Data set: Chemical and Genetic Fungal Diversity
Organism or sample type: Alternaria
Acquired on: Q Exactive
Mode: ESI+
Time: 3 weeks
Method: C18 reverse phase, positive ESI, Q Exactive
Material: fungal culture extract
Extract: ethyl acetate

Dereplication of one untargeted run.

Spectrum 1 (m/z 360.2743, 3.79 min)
342.264: 100 C19H36NO4+ loss of H2O | 278.248: 83 C18H32NO+ loss of CH6O4 | 296.258: 61 C18H34NO2+ loss of CH2O2 + H2O | 324.253: 54 C19H34NO3+ loss of 2 H2O | 360.274: 31 precursor | 309.028: 29 | 88.039: 26 C3H6NO2+ | 319.012: 20 | 280.264: 13 C18H34NO+ loss of CH4O4 | 343.267: 13 | 314.269: 10 C18H36NO3+ loss of CH2O2 | 337.023: 10 | 291.017: 10 | 95.086: 7 C7H11+ | 279.254: 7 | 239.201: 7 C15H27O2+ | 327.039: 6 | 81.070: 6 C6H9+ | 325.256: 6 | 177.088: 6 | 297.261: 6 | 191.071: 6 | 69.034: 6 C4H5O+ | 109.101: 5 C8H13+ | 342.099: 5 | 311.043: 4 | 83.086: 4 C6H11+ | 121.101: 4
Which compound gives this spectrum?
Likely formula C19H37NO5 ([M+H]+, ion C19H38NO5+). Confidence 0.83.

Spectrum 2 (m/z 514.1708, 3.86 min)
217.050: 100 C12H9O4+ | 235.060: 12 C12H11O5+ | 161.060: 11 C10H9O2+ | 190.062: 10 | 496.160: 8 C26H26NO9+ loss of H2O | 151.039: 7 C8H7O3+ | 218.053: 5 | 246.095: 4 | 216.084: 3
Annotation?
The ion is C26H28NO10+. Confidence 0.96.

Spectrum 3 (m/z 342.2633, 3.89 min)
278.248: 100 C18H32NO+ loss of CH2O2 + H2O | 342.264: 81 precursor | 296.258: 63 C18H34NO2+ loss of CH2O2 | 324.253: 52 C19H34NO3+ loss of H2O | 88.039: 35 C3H6NO2+ | 278.050: 33 | 324.090: 32 | 319.077: 18 | 280.263: 14 C18H34NO+ loss of CH2O3 | 95.086: 13 C7H11+ | 278.084: 11 | 81.070: 11 C6H9+ | 279.253: 9 | 306.079: 9 | 109.101: 8 C8H13+ | 70.065: 8 C4H8N+ | 203.105: 8 | 239.200: 8 C15H27O2+ | 121.101: 7 | 258.157: 7 | 93.070: 7 C7H9+ | 325.178: 6 | 257.154: 6 | 325.256: 6 | 83.086: 6 C6H11+ | 296.133: 6 | 301.067: 6 | 215.143: 6
Which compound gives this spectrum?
The ion is C19H36NO4+. Confidence 0.99.

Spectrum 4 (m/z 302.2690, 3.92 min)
266.248: 100 C17H32NO+ loss of 2 H2O | 284.258: 55 C17H34NO2+ loss of H2O | 203.040: 49 | 261.075: 40 | 248.237: 32 C17H30N+ loss of 3 H2O | 302.269: 22 precursor | 95.086: 14 C7H11+ | 81.070: 13 C6H9+ | 267.251: 11 | 272.061: 10 | 109.101: 9 C8H13+ | 279.119: 9 | 175.045: 8 | 256.101: 8 | 121.101: 8 | 231.065: 7 | 69.070: 7 C5H9+ | 133.101: 7 C10H13+ | 93.070: 7 C7H9+ | 135.117: 6 C10H15+ | 119.086: 6 C9H11+ | 284.057: 6 | 174.037: 6 | 67.054: 6 C5H7+ | 285.262: 6 | 107.086: 6 C8H11+ | 123.117: 5 C9H15+ | 222.088: 5
Best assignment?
The ion is C17H36NO3+. Confidence 0.93.

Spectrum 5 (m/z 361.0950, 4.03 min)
227.037: 100 C10H11O4S+ | 147.011: 88 C5H7O3S+ | 132.995: 82 C4H5O3S+ | 71.049: 61 C4H7O+ | 181.049: 52 C9H9O4+ | 253.053: 50 C12H13O4S+ | 221.081: 47 C12H13O4+ | 271.064: 46 C12H15O5S+ loss of C3H6O3 | 197.081: 44 C10H13O4+ | 343.084: 41 C15H19O7S+ loss of H2O | 239.091: 37 C12H15O5+ | 297.079: 26 C14H17O5S+ loss of CH2O2 + H2O | 299.058: 25 C13H15O6S+ loss of C2H6O2 | 109.028: 23 C6H5O2+ | 223.097: 18 C12H15O4+ | 209.027: 18 C10H9O3S+ | 86.990: 18 C3H3OS+ | 105.001: 16 C3H5O2S+ | 183.011: 16 C8H7O3S+ | 58.995: 13 C2H3S+ | 317.069: 13 C13H17O7S+ loss of C2H4O | 279.069: 12 C14H15O4S+ loss of CH6O4 | 189.022: 12 C7H9O4S+ | 199.043: 11 C9H11O3S+ | 235.042: 10 C12H11O3S+ | 77.006: 10 C2H5OS+ | 201.022: 9 C8H9O4S+ | 143.016: 8 C6H7O2S+
Annotation?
The ion is C15H21O8S+. Confidence 0.98.

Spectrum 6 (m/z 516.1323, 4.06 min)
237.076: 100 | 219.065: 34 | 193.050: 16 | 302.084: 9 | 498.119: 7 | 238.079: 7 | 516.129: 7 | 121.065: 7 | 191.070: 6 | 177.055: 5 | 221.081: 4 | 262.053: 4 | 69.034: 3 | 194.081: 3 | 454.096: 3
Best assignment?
No annotation.

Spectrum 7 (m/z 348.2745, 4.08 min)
266.248: 100 C17H32NO+ loss of CH6O4 | 312.253: 97 C18H34NO3+ loss of 2 H2O | 330.264: 67 C18H36NO4+ loss of H2O | 284.258: 65 C17H34NO2+ loss of CH2O2 + H2O | 348.274: 43 precursor | 74.024: 33 C2H4NO2+ | 248.237: 28 C17H30N+ | 95.086: 24 C7H11+ | 81.070: 24 C6H9+ | 109.101: 22 C8H13+ | 329.212: 16 | 294.243: 16 C18H32NO2+ loss of 3 H2O | 69.070: 16 C5H9+ | 121.101: 16 | 189.164: 15 C14H21+ | 93.070: 14 C7H9+ | 238.053: 14 | 119.086: 14 C9H11+ | 303.080: 13 | 133.101: 13 C10H13+ | 67.054: 13 C5H7+ | 107.086: 12 C8H11+ | 123.044: 12 C7H7O2+ | 141.055: 12 C7H9O3+ | 147.117: 12 C11H15+ | 302.139: 12 | 83.085: 11 C6H11+ | 95.049: 11 C6H7O+
Which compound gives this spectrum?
Likely formula C18H37NO5 ([M+H]+, ion C18H38NO5+). Confidence 0.97.

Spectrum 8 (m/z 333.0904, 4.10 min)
301.064: 100 C15H13N2O3S+ loss of CH4O | 302.071: 50 C15H14N2O3S+• | 293.058: 31 C13H13N2O4S+ loss of C3H4 | 333.091: 25 precursor | 188.053: 23 C11H10NS+ | 270.042: 20 | 288.053: 18 | 231.058: 15 | 230.064: 14 C13H12NOS+ | 204.048: 11 C11H10NOS+ | 273.070: 9 C14H13N2O2S+ loss of C2H4O2 | 245.075: 9 C13H13N2OS+ loss of C3H4O3 | 232.043: 8 C12H10NO2S+ | 285.070: 8 C15H13N2O2S+ loss of CH4O2 | 259.053: 7 C13H11N2O2S+ loss of C3H6O2 | 174.037: 6 C10H8NS+ | 311.069: 6 | 178.032: 6 C9H8NOS+ | 216.050: 6 | 190.032: 5 C10H8NOS+ | 303.075: 5 | 272.025: 5 | 162.037: 5 C9H8NS+ | 202.069: 5 C12H12NS+ | 233.051: 4 | 165.055: 4 | 244.029: 4 | 157.089: 3
Identity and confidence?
Likely formula C16H16N2O4S ([M+H]+, ion C16H17N2O4S+). Confidence 0.94.
